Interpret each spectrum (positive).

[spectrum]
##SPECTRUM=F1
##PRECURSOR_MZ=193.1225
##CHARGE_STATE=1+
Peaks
67.0544 / 675 [C5H7+]
79.0542 / 418 [C6H7+]
81.0336 / 999 [C5H5O+]
81.0699 / 759 [C6H9+]
91.0543 / 606 [C7H7+]
93.0699 / 377 [C7H9+]
95.0492 / 496 [C6H7O+]
95.0856 / 506 [C7H11+]
105.0700 / 524 [C8H9+]
109.1012 / 315 [C8H13+]
119.0856 / 470 [C9H11+]
133.1012 / 586 [C10H13+]
147.1169 / 269 [C11H15+]
175.1481 / 261
Interpretation: The ion is best explained as C12H17O2+. tR 7 s.

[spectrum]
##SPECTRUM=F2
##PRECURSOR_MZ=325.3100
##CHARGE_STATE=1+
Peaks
55.0546 / 660 [C4H7+]
57.0703 / 639 [C4H9+]
67.0545 / 591 [C5H7+]
69.0700 / 999 [C5H9+]
79.0543 / 427 [C6H7+]
81.0699 / 900 [C6H9+]
83.0856 / 743 [C6H11+]
93.0699 / 628 [C7H9+]
95.0856 / 846 [C7H11+]
97.1013 / 553 [C7H13+]
107.0858 / 498 [C8H11+]
121.1012 / 466 [C9H13+]
275.2732 / 427 [C20H35+]
293.2107 / 496
Interpretation: Best formula C21H40O2 as [M+H]+; not identified further. tR 8 s.

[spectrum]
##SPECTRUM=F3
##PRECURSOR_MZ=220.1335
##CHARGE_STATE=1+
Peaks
55.0546 / 235 [C4H7+]
72.0808 / 289 [C4H10N+]
79.0544 / 215 [C6H7+]
90.0551 / 407 [C3H8NO2+]
91.0543 / 516 [C7H7+]
103.0541 / 223 [C8H7+]
105.0700 / 491 [C8H9+]
107.0493 / 130 [C7H7O+]
117.0700 / 248 [C9H9+]
120.0809 / 336 [C8H10N+]
121.0650 / 577 [C8H9O+]
121.0842 / 281
174.1280 / 999 [C12H16N+]
220.1342 / 841 [C13H18NO2+ precursor]
Interpretation: Ion C13H18NO2+, likely [M+H]+ of C13H17NO2; structure open. tR 12 s.
Possible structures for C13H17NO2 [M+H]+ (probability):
alminoprofen, C=C(C)CNc1ccc(C(C)C(=O)O)cc1: 0.14
CC(C)C(NC=Cc1ccccc1)C(=O)O (in silico): 0.10
C=C(C)CNC(Cc1ccccc1)C(=O)O (in silico): 0.05
none of these: 0.71

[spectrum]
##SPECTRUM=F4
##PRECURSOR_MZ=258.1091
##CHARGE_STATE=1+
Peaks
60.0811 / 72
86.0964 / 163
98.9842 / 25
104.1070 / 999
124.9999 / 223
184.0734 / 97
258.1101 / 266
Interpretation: Unassigned. tR 15 s.

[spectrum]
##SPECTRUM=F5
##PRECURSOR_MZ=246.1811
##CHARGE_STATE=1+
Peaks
70.0652 / 164 [C4H8N+]
72.0808 / 977 [C4H10N+]
84.0444 / 181 [C4H6NO+]
84.0808 / 999 [C5H10N+]
86.0964 / 527 [C5H12N+]
129.1022 / 308 [C6H13N2O+]
130.0499 / 295 [C5H8NO3+]
130.0863 / 238 [C6H12NO2+]
133.0346 / 184
133.0608 / 131 [C4H9N2O3+]
147.0764 / 365 [C5H11N2O3+]
147.1128 / 286 [C6H15N2O2+]
186.0611 / 224
246.1803 / 496 [C11H24N3O3+ precursor]
Interpretation: Ion C11H24N3O3+, likely [M+H]+ of C11H23N3O3; structure open. tR 19 s.
Possible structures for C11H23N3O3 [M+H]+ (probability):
Valyllysine, CC(C)C(N)C(=O)NC(CCCCN)C(=O)O: 0.39
Lysylvaline, CC(C)C(NC(=O)C(N)CCCCN)C(=O)O: 0.05
none of these: 0.56

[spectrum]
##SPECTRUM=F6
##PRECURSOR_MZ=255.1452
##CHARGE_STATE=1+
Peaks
70.0652 / 29
72.0809 / 113 [C4H10N+]
83.0604 / 61 [C4H7N2+]
93.0448 / 49 [C5H5N2+]
95.0604 / 27
110.0713 / 999 [C5H8N3+]
123.0553 / 52 [C6H7N2O+]
156.0769 / 417 [C6H10N3O2+]
164.1184 / 32
166.0612 / 20
209.1398 / 61 [C10H17N4O+]
237.1350 / 91 [C11H17N4O2+]
255.1468 / 286 [C11H19N4O3+ precursor]
Interpretation: Ion C11H19N4O3+, likely [M+H]+ of C11H18N4O3; structure open. Likely class: Carboxylic acids and derivatives. tR 20 s.
Possible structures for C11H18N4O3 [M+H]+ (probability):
valylhistidine, CC(C)C(N)C(=O)NC(Cc1cnc[nH]1)C(=O)O: 0.30
none of these: 0.70

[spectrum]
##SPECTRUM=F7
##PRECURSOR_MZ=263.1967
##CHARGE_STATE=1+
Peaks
70.0652 / 68 [C4H8N+]
72.0808 / 44 [C4H10N+]
74.0601 / 54 [C3H8NO+]
84.0444 / 148 [C4H6NO+]
84.0809 / 59 [C5H10N+]
86.0965 / 963 [C5H12N+]
88.0393 / 44 [C3H6NO2+]
101.0084 / 59
104.1070 / 999 [C5H14NO+]
120.0808 / 51 [C8H10N+]
129.0033 / 72
132.0769 / 69
132.1020 / 576 [C6H14NO2+]
155.0190 / 79
Interpretation: Composition C12H27N2O4+; not identified further. Likely class: Carboxylic acids and derivatives. tR 24 s.

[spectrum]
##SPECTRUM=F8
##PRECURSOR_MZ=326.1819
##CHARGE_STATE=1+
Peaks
83.0604 / 59 [C4H7N2+]
86.0965 / 338 [C5H12N+]
104.1071 / 75 [C5H14NO+]
110.0713 / 999 [C5H8N3+]
122.0713 / 99 [C6H8N3+]
132.1020 / 148 [C6H14NO2+]
156.0768 / 224 [C6H10N3O2+]
167.0928 / 65 [C7H11N4O+]
178.0612 / 68 [C8H8N3O2+]
195.0879 / 130 [C8H11N4O2+]
223.1555 / 86 [C11H19N4O+]
251.1503 / 124 [C12H19N4O2+]
303.1766 / 79
326.1823 / 230 [C14H24N5O4+ precursor]
Interpretation: Ion C14H24N5O4+, likely [M+H]+ of C14H23N5O4; structure open. Likely class: Polypeptides. tR 25 s.

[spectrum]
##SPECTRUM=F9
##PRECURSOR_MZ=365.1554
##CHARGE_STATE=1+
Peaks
86.0965 / 457 [C5H12N+]
86.9928 / 150
105.0034 / 141
120.0809 / 613 [C8H10N+]
172.0821 / 175
200.0771 / 188 [C5H14NO7+]
206.0664 / 178 [C7H12NO6+]
218.0877 / 131
234.0614 / 501 [C8H12NO7+]
252.0717 / 118 [C8H14NO8+]
273.1454 / 100 [C12H21N2O5+]
301.1399 / 196 [C13H21N2O6+]
319.1503 / 999 [C13H23N2O7+]
337.1611 / 647 [C13H25N2O8+]
Interpretation: Best formula C14H24N2O9 as [M+H]+; not identified further. tR 25 s.

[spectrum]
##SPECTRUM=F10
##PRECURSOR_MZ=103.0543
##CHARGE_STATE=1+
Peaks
51.0233 / 18 [C4H3+]
53.0390 / 203 [C4H5+]
55.0182 / 10
57.0532 / 10
77.0386 / 77 [C6H5+]
81.0336 / 19
84.9598 / 12
86.0601 / 19
86.0966 / 17
95.0492 / 165
103.0543 / 999 [C8H7+ precursor]
Interpretation: Composition C8H7+; not identified further. tR 28 s.

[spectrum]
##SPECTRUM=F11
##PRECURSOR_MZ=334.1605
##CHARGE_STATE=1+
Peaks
60.0447 / 458 [C2H6NO+]
72.0809 / 840 [C4H10N+]
74.0601 / 337 [C3H8NO+]
84.0445 / 339 [C4H6NO+]
86.0965 / 999 [C5H12N+]
102.0551 / 187 [C4H8NO2+]
126.0551 / 240 [C6H8NO2+]
171.0765 / 165 [C7H11N2O3+]
187.1443 / 375 [C9H19N2O2+]
189.0872 / 373 [C7H13N2O4+]
201.1236 / 284 [C9H17N2O3+]
215.1390 / 158 [C10H19N2O3+]
217.0821 / 578 [C8H13N2O5+]
229.1185 / 209 [C10H17N2O4+]
Interpretation: Ion C13H24N3O7+, likely [M+H]+ of C13H23N3O7; structure open. tR 31 s.
Possible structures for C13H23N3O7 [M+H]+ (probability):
Ser-Glu-Val, CC(C)C(NC(=O)C(CCC(=O)O)NC(=O)C(N)CO)C(=O)O: 0.11
Glu-Val-Ser, CC(C)C(NC(=O)C(N)CCC(=O)O)C(=O)NC(CO)C(=O)O: 0.03
none of these: 0.86

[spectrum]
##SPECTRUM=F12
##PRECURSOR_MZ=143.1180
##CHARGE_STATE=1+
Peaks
69.0700 / 130 [C5H9+]
70.0652 / 92 [C4H8N+]
72.0808 / 42 [C4H10N+]
75.0553 / 105 [C2H7N2O+]
84.0446 / 51 [C4H6NO+]
84.0808 / 75 [C5H10N+]
86.0964 / 999 [C5H12N+]
97.0760 / 38
98.0600 / 53 [C5H8NO+]
98.0965 / 48 [C6H12N+]
110.0713 / 117
115.0867 / 48 [C5H11N2O+]
126.0917 / 56 [C7H12NO+]
143.1175 / 65 [C7H15N2O+ precursor]
Interpretation: Composition C7H15N2O+; not identified further. Possibly formed in the source. tR 38 s.

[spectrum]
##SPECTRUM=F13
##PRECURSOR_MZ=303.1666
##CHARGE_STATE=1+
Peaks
70.0652 / 394 [C4H8N+]
72.0809 / 423 [C4H10N+]
84.0808 / 227 [C5H10N+]
86.0964 / 999 [C5H12N+]
87.0554 / 138 [C3H7N2O+]
110.0713 / 499 [C5H8N3+]
127.0503 / 293 [C5H7N2O2+]
129.1023 / 227 [C6H13N2O+]
143.1181 / 145 [C7H15N2O+]
147.0764 / 133 [C5H11N2O3+]
155.0451 / 162 [C6H7N2O3+]
172.0716 / 290 [C6H10N3O3+]
183.1130 / 154 [C9H15N2O2+]
240.1343 / 276 [C11H18N3O3+]
Interpretation: Ion C12H23N4O5+, likely [M+H]+ of C12H22N4O5; structure open. tR 42 s.

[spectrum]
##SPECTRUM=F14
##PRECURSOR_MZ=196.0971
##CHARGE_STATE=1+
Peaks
70.0652 / 38
83.0604 / 33
84.0808 / 151
86.0964 / 35
91.0543 / 256 [C7H7+]
119.0492 / 283 [C8H7O+]
121.0285 / 82 [C7H5O2+]
136.0759 / 999 [C8H10NO+]
137.0599 / 519 [C8H9O2+]
147.0442 / 97 [C9H7O2+]
150.0914 / 58
168.1017 / 74
179.0703 / 238 [C10H11O3+]
196.0971 / 115 [C10H14NO3+ precursor]
Interpretation: [M+H]+ of C10H13NO3. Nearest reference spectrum Tyrosine methyl ester, C(c1ccc(O)cc1)C(N)C(=O)OC; the fit is partial, so an isomer is as likely. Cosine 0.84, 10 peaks. tR 46 s.

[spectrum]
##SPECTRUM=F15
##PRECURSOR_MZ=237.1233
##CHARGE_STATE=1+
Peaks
61.0109 / 85
70.0652 / 71 [C4H8N+]
72.0808 / 266 [C4H10N+]
84.0808 / 79 [C5H10N+]
86.0964 / 62 [C5H12N+]
103.0542 / 37
107.0491 / 272 [C7H7O+]
120.0807 / 999 [C8H10N+]
146.0600 / 47 [C9H8NO+]
149.0596 / 40
166.0862 / 325 [C9H12NO2+]
177.0117 / 102
220.1330 / 230
237.1232 / 65 [C12H17N2O3+ precursor]
Interpretation: Ion C12H17N2O3+, likely [M+H]+ of C12H16N2O3; structure open. tR 47 s.

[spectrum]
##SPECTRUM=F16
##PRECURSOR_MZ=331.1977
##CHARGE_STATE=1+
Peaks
70.0652 / 244 [C4H8N+]
72.0808 / 180 [C4H10N+]
83.0604 / 269 [C4H7N2+]
84.0444 / 368 [C4H6NO+]
86.0964 / 999 [C5H12N+]
90.0550 / 241 [C3H8NO2+]
101.0710 / 76 [C4H9N2O+]
147.0764 / 76 [C5H11N2O3+]
196.1446 / 207 [C10H18N3O+]
197.1286 / 211 [C10H17N2O2+]
200.1032 / 91 [C8H14N3O3+]
225.1234 / 115 [C11H17N2O3+]
242.1500 / 179 [C11H20N3O3+]
313.1871 / 212 [C14H25N4O4+]
Interpretation: Ion C14H27N4O5+, likely [M+H]+ of C14H26N4O5; structure open. tR 54 s.
Possible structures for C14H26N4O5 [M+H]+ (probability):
Leu-Gln-Ala, CC(C)CC(N)C(=O)NC(CCC(N)=O)C(=O)NC(C)C(=O)O: 0.16
Ile-Gln-Ala, CCC(C)C(N)C(=O)NC(CCC(N)=O)C(=O)NC(C)C(=O)O: 0.06
none of these: 0.78

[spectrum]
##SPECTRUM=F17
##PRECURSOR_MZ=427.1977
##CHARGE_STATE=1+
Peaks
70.0652 / 181 [C4H8N+]
86.0965 / 57 [C5H12N+]
110.0713 / 170 [C5H8N3+]
118.0651 / 145 [C8H8N+]
120.0808 / 288 [C8H10N+]
132.0808 / 57 [C9H10N+]
144.0809 / 121 [C10H10N+]
146.0601 / 560 [C9H8NO+]
159.0918 / 62 [C10H11N2+]
166.0861 / 100 [C9H12NO2+]
177.1023 / 50 [C10H13N2O+]
188.0707 / 999 [C11H10NO2+]
205.0972 / 405 [C11H13N2O2+]
223.1079 / 104 [C11H15N2O3+]
Interpretation: Composition C22H27N4O5+; not identified further. This ion alone may not settle the call. tR 65 s.

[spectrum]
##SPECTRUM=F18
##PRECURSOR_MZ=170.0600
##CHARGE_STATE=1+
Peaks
70.0652 / 19
83.0604 / 16
92.0495 / 34
93.0573 / 48
101.0197 / 13
110.0713 / 102
115.0543 / 289 [C9H7+]
119.0302 / 20
124.0757 / 21
124.0868 / 17
124.1122 / 22
142.0652 / 223 [C10H8N+]
147.0248 / 23
170.0601 / 999 [C11H8NO+ precursor]
Interpretation: Composition C11H8NO+; not identified further. tR 66 s.

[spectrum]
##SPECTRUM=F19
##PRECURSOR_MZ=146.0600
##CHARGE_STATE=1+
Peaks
58.0655 / 24
69.0700 / 76
72.0809 / 266
86.0965 / 718
91.0543 / 153 [C7H7+]
112.1121 / 53
117.0573 / 31
118.0652 / 999 [C8H8N+]
129.1384 / 23
146.0602 / 336 [C9H8NO+ precursor]
Interpretation: Composition C9H8NO+; not identified further. Possibly formed in the source. tR 68 s.

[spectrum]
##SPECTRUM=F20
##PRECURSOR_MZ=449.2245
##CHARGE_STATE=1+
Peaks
60.0447 / 96 [C2H6NO+]
70.0653 / 277 [C4H8N+]
72.0809 / 162 [C4H10N+]
74.0601 / 225 [C3H8NO+]
84.0444 / 156 [C4H6NO+]
86.0965 / 999 [C5H12N+]
102.0551 / 83 [C4H8NO2+]
171.0766 / 78 [C7H11N2O3+]
189.0878 / 72 [C7H13N2O4+]
201.1235 / 85 [C9H17N2O3+]
217.0820 / 155 [C8H13N2O5+]
231.0977 / 92 [C9H15N2O5+]
233.1497 / 106 [C10H21N2O4+]
330.1660 / 96 [C14H24N3O6+]
Interpretation: Ion C18H33N4O9+, likely [M+H]+ of C18H32N4O9; structure open. tR 68 s.

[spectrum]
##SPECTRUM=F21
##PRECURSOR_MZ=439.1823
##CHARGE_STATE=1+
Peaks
70.0652 / 61 [C4H8N+]
72.0808 / 54 [C4H10N+]
74.0601 / 69 [C3H8NO+]
86.0964 / 83 [C5H12N+]
110.0713 / 104 [C5H8N3+]
120.0808 / 999 [C8H10N+]
136.0757 / 63 [C8H10NO+]
156.0768 / 57 [C6H10N3O2+]
159.0765 / 130 [C6H11N2O3+]
217.0978 / 61 [C12H13N2O2+]
235.1076 / 66 [C12H15N2O3+]
263.1024 / 104 [C13H15N2O4+]
320.1242 / 50 [C15H18N3O5+]
421.1703 / 51
Interpretation: Ion C19H27N4O8+, likely [M+H]+ of C19H26N4O8; structure open. tR 72 s.
Possible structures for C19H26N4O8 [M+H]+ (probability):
CC(O)C(NC(=O)CNC(=O)C(CC(=O)O)NC(=O)C(N)Cc1ccccc1)C(=O)O (in silico): 0.20
none of these: 0.80

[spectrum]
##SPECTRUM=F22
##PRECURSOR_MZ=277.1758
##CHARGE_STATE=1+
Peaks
70.0652 / 102 [C4H8N+]
72.0808 / 110 [C4H10N+]
82.0651 / 111 [C5H8N+]
84.0444 / 477 [C4H6NO+]
86.0964 / 136 [C5H12N+]
100.0757 / 606 [C5H10NO+]
118.0862 / 557 [C5H12NO2+]
120.0808 / 999 [C8H10N+]
166.0863 / 353 [C9H12NO2+]
186.0912 / 49
231.1129 / 244
259.1653 / 57 [C12H23N2O4+]
260.1109 / 52
277.1762 / 387 [C12H25N2O5+ precursor]
Interpretation: Ion C12H25N2O5+, likely [M+H]+ of C12H24N2O5; structure open. tR 78 s.

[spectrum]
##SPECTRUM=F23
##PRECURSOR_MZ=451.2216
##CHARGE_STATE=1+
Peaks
56.0498 / 449 [C3H6N+]
70.0652 / 999 [C4H8N+]
72.0809 / 829 [C4H10N+]
74.0601 / 773 [C3H8NO+]
86.0966 / 314 [C5H12N+]
104.0529 / 669 [C4H10NS+]
110.0714 / 441 [C5H8N3+]
120.0658 / 270 [C4H10NO3+]
120.0807 / 269 [C8H10N+]
158.0998 / 534 [C8H16NS+]
203.1030 / 421 [C8H15N2O4+]
203.1217 / 724 [C9H19N2OS+]
221.1133 / 758 [C8H17N2O5+]
231.1162 / 323
Interpretation: Ion C18H35N4O7S+, likely [M+H]+ of C18H34N4O7S; structure open. tR 83 s.
Possible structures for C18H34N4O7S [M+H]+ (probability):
CSCCC(N)C(=O)NC(C(=O)NC(C(=O)NC(C(=O)O)C(C)O)C(C)O)C(C)C (in silico): 0.21
none of these: 0.79

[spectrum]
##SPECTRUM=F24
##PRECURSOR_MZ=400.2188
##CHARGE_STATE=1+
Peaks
70.0653 / 999 [C4H8N+]
72.0809 / 221 [C4H10N+]
84.0444 / 139 [C4H6NO+]
86.0965 / 245 [C5H12N+]
101.0710 / 111 [C4H9N2O+]
110.0714 / 175 [C5H8N3+]
116.0708 / 107 [C5H10NO2+]
127.0866 / 150 [C6H11N2O+]
129.1024 / 144 [C6H13N2O+]
155.0817 / 109 [C7H11N2O2+]
215.1391 / 186 [C10H19N2O3+]
230.1137 / 192 [C9H16N3O4+]
244.1296 / 98 [C10H18N3O4+]
285.1563 / 116 [C12H21N4O4+]
Interpretation: Ion C17H30N5O6+, likely [M+H]+ of C17H29N5O6; structure open. tR 83 s.

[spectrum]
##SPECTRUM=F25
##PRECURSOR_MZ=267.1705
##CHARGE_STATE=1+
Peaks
56.0498 / 175 [C3H6N+]
70.0652 / 80 [C4H8N+]
72.0809 / 691 [C4H10N+]
74.0601 / 999 [C3H8NO+]
84.0446 / 52 [C4H6NO+]
120.0809 / 765 [C8H10N+]
136.0759 / 105 [C8H10NO+]
137.0599 / 864 [C8H9O2+]
166.0864 / 365 [C9H12NO2+]
179.0703 / 127 [C10H11O3+]
221.1288 / 81 [C12H17N2O2+]
249.1235 / 75
250.1440 / 499 [C14H20NO3+]
267.1706 / 622 [C14H23N2O3+ precursor]
Interpretation: Composition C14H23N2O3+; not identified further. tR 87 s.

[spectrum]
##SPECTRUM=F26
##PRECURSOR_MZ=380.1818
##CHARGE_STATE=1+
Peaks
70.0652 / 999 [C4H8N+]
72.0809 / 65 [C4H10N+]
74.0601 / 65 [C3H8NO+]
84.0445 / 52 [C4H6NO+]
86.0964 / 79 [C5H12N+]
91.0542 / 45 [C7H7+]
110.0713 / 81 [C5H8N3+]
116.0706 / 101 [C5H10NO2+]
136.0759 / 283 [C8H10NO+]
217.1184 / 319 [C9H17N2O4+]
233.1286 / 77 [C13H17N2O2+]
237.1236 / 75 [C12H17N2O3+]
261.1234 / 87 [C14H17N2O3+]
380.1817 / 180 [C18H26N3O6+ precursor]
Interpretation: Ion C18H26N3O6+, likely [M+H]+ of C18H25N3O6; structure open. tR 88 s.
Possible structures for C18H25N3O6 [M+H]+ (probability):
Tyr-Pro-Thr, CC(O)C(NC(=O)C1CCCN1C(=O)C(N)Cc1ccc(O)cc1)C(=O)O: 0.49
Thr-Pro-Tyr, CC(O)C(N)C(=O)N1CCCC1C(=O)NC(Cc1ccc(O)cc1)C(=O)O: 0.04
none of these: 0.47

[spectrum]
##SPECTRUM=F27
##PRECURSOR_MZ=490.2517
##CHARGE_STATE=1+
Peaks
70.0653 / 414 [C4H8N+]
72.0809 / 769 [C4H10N+]
74.0601 / 208 [C3H8NO+]
83.0604 / 142 [C4H7N2+]
84.0445 / 576 [C4H6NO+]
84.0809 / 260 [C5H10N+]
86.0965 / 999 [C5H12N+]
88.0393 / 125 [C3H6NO2+]
102.0550 / 300 [C4H8NO2+]
120.0657 / 99 [C4H10NO3+]
129.0659 / 140 [C5H9N2O2+]
129.1022 / 134 [C6H13N2O+]
197.1286 / 118 [C10H17N2O2+]
230.1132 / 132 [C9H16N3O4+]
Interpretation: Ion C20H36N5O9+, likely [M+H]+ of C20H35N5O9; structure open. tR 91 s.

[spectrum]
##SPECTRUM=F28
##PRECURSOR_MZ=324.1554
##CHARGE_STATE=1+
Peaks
70.0652 / 53 [C4H8N+]
72.0808 / 41 [C4H10N+]
74.0602 / 51 [C3H8NO+]
84.0445 / 43 [C4H6NO+]
84.0809 / 41 [C5H10N+]
86.0964 / 43 [C5H12N+]
110.0715 / 34
120.0809 / 999 [C8H10N+]
130.0501 / 31
177.1024 / 393 [C10H13N2O+]
205.0973 / 79 [C11H13N2O2+]
207.1130 / 71 [C11H15N2O2+]
249.1235 / 43 [C13H17N2O3+]
306.1448 / 127 [C15H20N3O4+]
Interpretation: Ion C15H22N3O5+, likely [M+H]+ of C15H21N3O5; structure open. tR 93 s.
Possible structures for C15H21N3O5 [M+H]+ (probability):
Gly-Phe-Thr, CC(O)C(NC(=O)C(Cc1ccccc1)NC(=O)CN)C(=O)O: 0.30
none of these: 0.70

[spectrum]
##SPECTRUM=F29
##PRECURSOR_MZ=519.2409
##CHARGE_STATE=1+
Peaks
60.0447 / 637 [C2H6NO+]
70.0289 / 260 [C3H4NO+]
84.0444 / 498 [C4H6NO+]
86.0965 / 706 [C5H12N+]
87.0554 / 999 [C3H7N2O+]
102.0551 / 210 [C4H8NO2+]
117.0658 / 235 [C4H9N2O2+]
145.0609 / 259 [C5H9N2O3+]
243.1339 / 181 [C11H19N2O4+]
244.0925 / 229 [C9H14N3O5+]
259.1049 / 183 [C11H17NO6+•]
371.1188 / 178 [C14H19N4O8+]
388.1466 / 429 [C14H22N5O8+]
519.2412 / 179 [C20H35N6O10+ precursor]
Interpretation: Ion C20H35N6O10+, likely [M+H]+ of C20H34N6O10; structure open. tR 97 s.

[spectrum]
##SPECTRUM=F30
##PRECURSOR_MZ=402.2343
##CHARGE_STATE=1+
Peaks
70.0652 / 451 [C4H8N+]
72.0809 / 999 [C4H10N+]
83.0604 / 187 [C4H7N2+]
84.0444 / 557 [C4H6NO+]
86.0964 / 914 [C5H12N+]
90.0550 / 175 [C3H8NO2+]
101.0710 / 380 [C4H9N2O+]
157.1336 / 299 [C8H17N2O+]
185.1286 / 127 [C9H17N2O2+]
200.1031 / 448 [C8H14N3O3+]
201.0871 / 300 [C8H13N2O4+]
218.1137 / 367 [C8H16N3O4+]
228.1344 / 138 [C10H18N3O3+]
313.1866 / 143 [C14H25N4O4+]
Interpretation: Ion C17H32N5O6+, likely [M+H]+ of C17H31N5O6; structure open. tR 98 s.

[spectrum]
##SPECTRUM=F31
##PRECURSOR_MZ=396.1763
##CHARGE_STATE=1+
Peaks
70.0653 / 85 [C4H8N+]
72.0809 / 185 [C4H10N+]
74.0601 / 90 [C3H8NO+]
84.0445 / 129 [C4H6NO+]
86.0964 / 68 [C5H12N+]
88.0394 / 53 [C3H6NO2+]
102.0551 / 109 [C4H8NO2+]
120.0809 / 999 [C8H10N+]
136.0760 / 95 [C8H10NO+]
176.1074 / 50 [C11H14NO+]
186.0914 / 57 [C12H12NO+]
249.1246 / 186
277.1182 / 120 [C14H17N2O4+]
360.1536 / 52
Interpretation: Ion C18H26N3O7+, likely [M+H]+ of C18H25N3O7; structure open. tR 101 s.

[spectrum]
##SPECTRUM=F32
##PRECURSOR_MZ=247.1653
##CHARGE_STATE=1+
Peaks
56.0498 / 51 [C3H6N+]
69.0700 / 106 [C5H9+]
70.0653 / 68 [C4H8N+]
72.0809 / 51 [C4H10N+]
74.0601 / 74 [C3H8NO+]
86.0965 / 999 [C5H12N+]
88.0394 / 169 [C3H6NO2+]
116.0707 / 93 [C5H10NO2+]
132.1020 / 170 [C6H14NO2+]
134.0813 / 273 [C5H12NO3+]
141.1024 / 68 [C7H13N2O+]
156.0810 / 49
201.1236 / 135 [C9H17N2O3+]
212.0918 / 59
Interpretation: Composition C11H23N2O4+; not identified further. Likely class: Carboxylic acids and derivatives. tR 115 s.

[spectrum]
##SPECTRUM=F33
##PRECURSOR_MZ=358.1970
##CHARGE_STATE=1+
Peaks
70.0653 / 999 [C4H8N+]
72.0809 / 56 [C4H10N+]
84.0445 / 174 [C4H6NO+]
84.0808 / 105 [C5H10N+]
86.0965 / 519 [C5H12N+]
102.0551 / 45 [C4H8NO2+]
116.0707 / 165 [C5H10NO2+]
129.1023 / 60 [C6H13N2O+]
132.1020 / 199 [C6H14NO2+]
181.0973 / 120 [C9H13N2O2+]
209.0922 / 131 [C10H13N2O3+]
243.1324 / 48
245.1133 / 208 [C10H17N2O5+]
358.1985 / 85 [C16H28N3O6+ precursor]
Interpretation: Ion C16H28N3O6+, likely [M+H]+ of C16H27N3O6; structure open. tR 115 s.
Possible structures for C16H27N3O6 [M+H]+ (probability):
Pro-Glu-Ile, CCC(C)C(NC(=O)C(CCC(=O)O)NC(=O)C1CCCN1)C(=O)O: 0.12
Glu-Ile-Pro, CCC(C)C(NC(=O)C(N)CCC(=O)O)C(=O)N1CCCC1C(=O)O: 0.03
none of these: 0.85

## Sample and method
Source: Mus musculus
Instrument: Q Exactive
Time: 89 days post infection
Treatment: Trypanosoma cruzi infection
Material: small intestine contents
Method: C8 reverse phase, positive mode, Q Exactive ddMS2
Project: Mice GIMap Small-Intestine Positive
Repository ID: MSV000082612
